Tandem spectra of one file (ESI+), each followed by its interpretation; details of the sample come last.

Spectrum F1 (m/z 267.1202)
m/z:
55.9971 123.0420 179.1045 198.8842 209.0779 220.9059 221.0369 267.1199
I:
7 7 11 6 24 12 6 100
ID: Likely formula C12H20O5 ([M+Na]+, ion C12H20NaO5+). (p = 0.93). Eluted at 2.1 min.
Peak assignments: 123.0420 C5H8NaO2+; 179.1045 C9H16NaO2+ (loss of C3H4O3); 209.0779 C9H14NaO4+ (loss of C3H6O); 267.1199 C12H20NaO5+ (precursor)

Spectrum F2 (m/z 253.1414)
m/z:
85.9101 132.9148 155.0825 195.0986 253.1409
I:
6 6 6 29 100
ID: The ion is C12H22NaO4+. (p = 0.96). Eluted at 2.1 min.
Peak assignments: 195.0986 C9H16NaO3+ (loss of C3H6O); 253.1409 C12H22NaO4+ (precursor)

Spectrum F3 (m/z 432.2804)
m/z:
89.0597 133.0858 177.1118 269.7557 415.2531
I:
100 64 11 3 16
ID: Nonaethylene glycol, OCCOCCOCCOCCOCCOCCOCCOCCOCCO or a close isomer (C18H38O10, [M+NH4]+). Likely class: Organooxygen compounds. (p = 0.94). Eluted at 2.0 min.
Structure candidates for C18H38O10 [M+NH4]+, most likely first: Nonaethylene glycol, OCCOCCOCCOCCOCCOCCOCCOCCOCCO 44%; other 56%
Peak assignments: 89.0597 C4H9O2+; 133.0858 C6H13O3+; 177.1118 C8H17O4+; 415.2531 C18H39O10+ (loss of NH3)

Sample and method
Mass spectrometer: Q Exactive
Sample: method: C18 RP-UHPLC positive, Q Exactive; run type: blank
Study: cheese cultures - Jan 2018
Keywords: cheese, bacteria, fungi, untargeted
Repository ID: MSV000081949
